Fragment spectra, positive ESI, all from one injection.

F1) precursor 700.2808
strong (>30%): 127.039 [C6H7O3+] 273.148 [C17H21O3+] 297.149 [C19H21O3+] 339.159 [C21H23O4+] 363.157 381.169 [C23H25O5+]
medium (5-30%): 85.029 [C4H5O2+] 105.019 [C3H5O4+] 121.065 [C8H9O+] 145.049 [C6H9O4+] 163.075 [C10H11O2+] 189.040 [C7H9O6+] 231.050 [C9H11O7+] 485.181
Which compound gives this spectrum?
Ion C32H46NO16+, likely [M+NH4]+ of C32H42O16; structure open. Estimated probability 0.90. Observed at 5.2 min.

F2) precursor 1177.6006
strong (>30%): 85.029 [C4H5O2+] 129.055 [C6H9O3+] 239.092 [C12H15O5+] 253.195 [C19H25+] 271.206 [C19H27O+] 415.320 [C27H43O3+]
medium (5-30%): 83.050 [C5H7O+] 111.044 [C6H7O2+] 147.065 [C6H11O4+] 167.107 [C10H15O2+] 257.101 [C12H17O6+] 275.112 [C12H19O7+] 293.123 [C12H21O8+] 397.307
Which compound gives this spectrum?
Ion formula C57H93O25+; adduct and structure open. Class: Steroids and steroid derivatives. Estimated probability 1.00. Observed at 5.2 min.

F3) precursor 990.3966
strong (>30%): 167.070 [C9H11O3+] 179.071 [C10H11O3+] 181.050 [C9H9O4+] 191.070 [C11H11O3+] 263.092 [C14H15O5+] 385.128 [C21H21O7+] 387.144 [C21H23O7+] 417.154 [C22H25O8+] 565.207 [C31H33O10+] 613.229 [C32H37O12+] 775.282 [C38H47O17+]
medium (5-30%): 137.060 [C8H9O2+] 357.134 [C20H21O6+] 416.148 [C25H22NO5+]
What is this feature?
Ion formula C48H64NO21+; adduct and structure open. Class: Lignan glycosides. Estimated probability 0.95. Observed at 5.2 min.

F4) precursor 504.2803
strong (>30%): 203.179 [C15H23+] 211.169 [C13H23O2+]
medium (5-30%): 81.070 [C6H9+] 85.029 [C4H5O2+] 105.019 [C3H5O4+] 127.039 [C6H7O3+] 135.116 [C10H15+] 145.050 [C6H9O4+] 147.117 [C11H15+] 163.148 [C12H19+] 175.149 [C13H19+] 193.159 [C13H21O+] 221.190 [C15H25O+] 231.049 [C9H11O7+]
Annotation?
Ion C24H42NO10+, likely [M+NH4]+ of C24H38O10; structure open. Class: Prenol lipids. Estimated probability 0.96. Observed at 5.2 min.

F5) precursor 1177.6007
strong (>30%): 85.029 [C4H5O2+] 129.055 [C6H9O3+] 147.065 [C6H11O4+] 239.091 [C12H15O5+] 253.195 [C19H25+] 271.205 [C19H27O+] 415.321 [C27H43O3+]
medium (5-30%): 83.050 [C5H7O+] 109.065 [C7H9O+] 111.044 [C6H7O2+] 153.054 [C8H9O3+] 167.107 [C10H15O2+] 275.113 [C12H19O7+] 293.121
Identity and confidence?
Ion formula C57H93O25+; adduct and structure open. Class: Steroids and steroid derivatives. Estimated probability 1.00. Observed at 5.2 min.

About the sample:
Organism or sample type: Arisaema triphyllum
Instrument: Orbitrap Fusion
Setting: botanical garden, adult live plants
Material: stem
Data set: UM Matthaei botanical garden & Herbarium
